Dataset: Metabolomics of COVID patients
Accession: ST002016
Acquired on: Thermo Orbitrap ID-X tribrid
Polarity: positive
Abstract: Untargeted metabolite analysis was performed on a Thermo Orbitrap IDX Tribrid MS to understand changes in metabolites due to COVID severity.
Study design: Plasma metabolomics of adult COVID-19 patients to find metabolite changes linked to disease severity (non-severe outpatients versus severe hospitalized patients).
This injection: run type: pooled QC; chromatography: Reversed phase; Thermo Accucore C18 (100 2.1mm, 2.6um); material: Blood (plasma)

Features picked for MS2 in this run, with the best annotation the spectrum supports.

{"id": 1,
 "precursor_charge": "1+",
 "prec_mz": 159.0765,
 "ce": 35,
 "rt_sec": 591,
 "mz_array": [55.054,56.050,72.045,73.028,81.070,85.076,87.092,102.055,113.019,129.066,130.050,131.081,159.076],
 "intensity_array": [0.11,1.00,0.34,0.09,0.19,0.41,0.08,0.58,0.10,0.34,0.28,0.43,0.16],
 "assignment": ["C4H7+ (C2H4N2O3 lost)","C3H6N+ (C3H5NO3 lost)","C3H6NO+ (C3H5NO2 lost)","C3H5O2+ (C3H6N2O lost)","","C4H9N2+ (C2H2O3 lost)","C4H11N2+ (C2O3 lost)","C4H8NO2+ (C2H3NO lost)","","C5H9N2O2+ (CH2O lost)","C5H8NO3+ (CH3N lost)","C5H11N2O2+ (CO lost)","precursor"]}
Call: Ion formula C6H11N2O3+; adduct and structure open. Likely class: Carboxylic acids and derivatives. (p = 0.99).
Chance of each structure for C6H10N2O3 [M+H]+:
2-(2-oxopiperazin-1-yl)acetic acid, O=C(O)CN1CCNCC1=O 13%
not listed 87%

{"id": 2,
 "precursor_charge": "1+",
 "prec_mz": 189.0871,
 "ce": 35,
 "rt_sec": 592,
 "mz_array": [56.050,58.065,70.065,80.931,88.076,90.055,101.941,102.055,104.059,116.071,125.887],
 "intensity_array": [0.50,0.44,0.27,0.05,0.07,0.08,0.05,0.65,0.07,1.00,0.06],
 "assignment": ["C3H6N+ (C4H7NO4 lost)","C3H8N+ (C4H5NO4 lost)","C4H8N+ (C3H5NO4 lost)","","C4H10NO+ (C3H3NO3 lost)","C3H8NO2+ (C4H5NO2 lost)","","C4H8NO2+ (C3H5NO2 lost)","","C5H10NO2+ (C2H3NO2 lost)",""]}
Call: Ion formula C7H13N2O4+; adduct and structure open. Likely class: Carboxylic acids and derivatives. (p = 0.98)

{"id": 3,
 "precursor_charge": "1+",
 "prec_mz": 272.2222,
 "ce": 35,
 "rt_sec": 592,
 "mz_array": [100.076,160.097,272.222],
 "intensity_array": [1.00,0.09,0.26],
 "assignment": ["C5H10NO+ (C10H20O2 lost)","C7H14NO3+ (C8H16 lost)","precursor"]}
Call: C15H30NO3+; most likely C15H29NO3 as [M+H]+. No structure assigned. (p = 1.00)

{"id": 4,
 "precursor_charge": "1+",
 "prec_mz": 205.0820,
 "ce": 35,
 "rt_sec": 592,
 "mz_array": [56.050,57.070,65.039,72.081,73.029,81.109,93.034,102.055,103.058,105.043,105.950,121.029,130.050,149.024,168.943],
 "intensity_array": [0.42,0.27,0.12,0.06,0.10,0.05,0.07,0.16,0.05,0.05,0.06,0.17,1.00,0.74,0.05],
 "assignment": ["C3H6N+ (C4H7NO5 lost)","C4H9+ (C3H4N2O5 lost)","C5H5+ (C2H8N2O5 lost)","C4H10N+ (C3H3NO5 lost)","C3H5O2+ (C4H8N2O3 lost)","","C6H5O+ (CH8N2O4 lost)","C4H8NO2+ (C3H5NO3 lost)","","","","","C5H8NO3+ (C2H5NO2 lost)","",""]}
Call: C7H13N2O5+; most likely C7H12N2O5 as [M+H]+. No structure assigned. Likely class: Carboxylic acids and derivatives. (p = 0.90).
Chance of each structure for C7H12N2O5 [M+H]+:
O=CN(CCNCC(=O)O)CC(=O)O (in silico) 18%
glycyl-glutamate, NCC(=O)NC(CCC(=O)O)C(=O)O 4%
not listed 78%

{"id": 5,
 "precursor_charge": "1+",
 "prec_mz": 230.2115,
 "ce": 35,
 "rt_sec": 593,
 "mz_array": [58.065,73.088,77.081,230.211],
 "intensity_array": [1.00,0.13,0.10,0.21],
 "assignment": ["C3H8N+ (C10H20O2 lost)","","","precursor"]}
Call: Ion formula C13H28NO2+; adduct and structure open. (p = 0.98)

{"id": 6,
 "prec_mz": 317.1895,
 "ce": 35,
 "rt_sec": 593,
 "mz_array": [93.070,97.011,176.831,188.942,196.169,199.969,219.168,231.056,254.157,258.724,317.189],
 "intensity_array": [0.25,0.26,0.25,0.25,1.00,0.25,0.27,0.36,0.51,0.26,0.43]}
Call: Unknown.

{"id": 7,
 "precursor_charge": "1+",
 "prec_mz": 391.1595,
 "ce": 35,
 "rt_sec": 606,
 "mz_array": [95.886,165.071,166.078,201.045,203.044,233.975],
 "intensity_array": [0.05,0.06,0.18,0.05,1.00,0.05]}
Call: Not annotated.

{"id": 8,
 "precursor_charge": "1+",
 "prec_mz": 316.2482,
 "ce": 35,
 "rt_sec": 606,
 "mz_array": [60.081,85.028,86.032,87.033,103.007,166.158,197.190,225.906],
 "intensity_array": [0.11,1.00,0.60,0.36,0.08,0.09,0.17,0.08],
 "assignment": ["C3H10N+","C4H5O2+","","","","","C13H25O+ (C4H9NO3 lost)",""]}
Call: Ion formula C17H34NO4+; adduct and structure open. Likely class: Fatty Acyls. (p = 1.00)

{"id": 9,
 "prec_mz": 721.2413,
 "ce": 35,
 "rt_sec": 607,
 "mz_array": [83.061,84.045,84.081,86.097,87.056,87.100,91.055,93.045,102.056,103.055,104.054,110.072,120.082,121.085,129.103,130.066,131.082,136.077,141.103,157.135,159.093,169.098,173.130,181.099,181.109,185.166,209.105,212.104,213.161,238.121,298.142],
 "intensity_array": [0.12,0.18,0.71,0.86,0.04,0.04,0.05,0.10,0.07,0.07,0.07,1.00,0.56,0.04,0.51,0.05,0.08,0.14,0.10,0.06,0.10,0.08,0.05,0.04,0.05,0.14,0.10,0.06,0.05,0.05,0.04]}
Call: Unknown.

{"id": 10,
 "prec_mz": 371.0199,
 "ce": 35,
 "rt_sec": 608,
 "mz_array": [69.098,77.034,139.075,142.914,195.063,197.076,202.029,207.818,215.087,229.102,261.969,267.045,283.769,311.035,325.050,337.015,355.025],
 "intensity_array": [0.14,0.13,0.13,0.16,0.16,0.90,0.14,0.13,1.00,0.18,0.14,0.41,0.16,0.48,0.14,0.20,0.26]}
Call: No annotation.

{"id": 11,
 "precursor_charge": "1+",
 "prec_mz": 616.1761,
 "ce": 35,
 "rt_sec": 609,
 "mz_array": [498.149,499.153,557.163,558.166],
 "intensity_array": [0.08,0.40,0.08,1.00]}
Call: No annotation.

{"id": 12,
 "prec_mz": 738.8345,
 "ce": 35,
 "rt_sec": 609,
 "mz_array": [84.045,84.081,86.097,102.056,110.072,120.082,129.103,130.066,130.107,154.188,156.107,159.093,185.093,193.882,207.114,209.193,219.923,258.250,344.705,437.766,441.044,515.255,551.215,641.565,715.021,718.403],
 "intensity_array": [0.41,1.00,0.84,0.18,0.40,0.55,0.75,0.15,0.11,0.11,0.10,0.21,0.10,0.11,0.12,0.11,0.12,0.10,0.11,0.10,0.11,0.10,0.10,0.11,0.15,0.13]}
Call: Unassigned.

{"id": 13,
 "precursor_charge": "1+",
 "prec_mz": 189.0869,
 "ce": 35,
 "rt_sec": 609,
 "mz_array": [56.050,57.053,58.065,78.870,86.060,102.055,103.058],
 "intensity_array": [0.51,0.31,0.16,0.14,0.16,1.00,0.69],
 "assignment": ["C3H6N+ (C4H7NO4 lost)","","C3H8N+ (C4H5NO4 lost)","","C4H8NO+ (C3H5NO3 lost)","C4H8NO2+ (C3H5NO2 lost)",""]}
Call: Ion formula C7H13N2O4+; adduct and structure open. (p = 0.94)

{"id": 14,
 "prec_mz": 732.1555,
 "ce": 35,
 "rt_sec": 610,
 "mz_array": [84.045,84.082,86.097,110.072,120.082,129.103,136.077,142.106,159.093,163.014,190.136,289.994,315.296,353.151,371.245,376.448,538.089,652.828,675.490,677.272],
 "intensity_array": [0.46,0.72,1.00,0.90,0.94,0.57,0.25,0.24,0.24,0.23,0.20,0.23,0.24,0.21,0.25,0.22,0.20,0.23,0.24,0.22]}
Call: No confident match or formula.

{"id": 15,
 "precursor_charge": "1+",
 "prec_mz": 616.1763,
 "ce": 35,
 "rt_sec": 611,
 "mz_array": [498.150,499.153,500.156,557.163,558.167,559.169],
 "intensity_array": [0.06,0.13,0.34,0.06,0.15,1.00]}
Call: No confident match or formula.

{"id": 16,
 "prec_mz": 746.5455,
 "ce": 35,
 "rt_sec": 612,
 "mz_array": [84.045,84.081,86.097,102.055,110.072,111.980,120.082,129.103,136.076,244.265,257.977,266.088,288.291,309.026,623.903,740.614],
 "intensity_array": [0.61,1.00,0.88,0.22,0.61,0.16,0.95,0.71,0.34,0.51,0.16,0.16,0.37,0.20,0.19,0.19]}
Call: Unassigned.

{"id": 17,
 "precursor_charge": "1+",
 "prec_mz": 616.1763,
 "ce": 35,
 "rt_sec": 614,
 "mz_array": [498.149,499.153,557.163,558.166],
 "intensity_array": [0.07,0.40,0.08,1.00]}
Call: Unknown.

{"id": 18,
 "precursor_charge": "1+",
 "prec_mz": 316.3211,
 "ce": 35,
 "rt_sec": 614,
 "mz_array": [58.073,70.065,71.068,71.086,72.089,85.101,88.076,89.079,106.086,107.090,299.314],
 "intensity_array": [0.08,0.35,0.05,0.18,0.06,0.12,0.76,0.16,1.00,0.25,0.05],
 "assignment": ["","","","C5H11+","","C6H13+","","","","",""]}
Call: Ion formula C19H42NO2+; adduct and structure open. (p = 1.00)
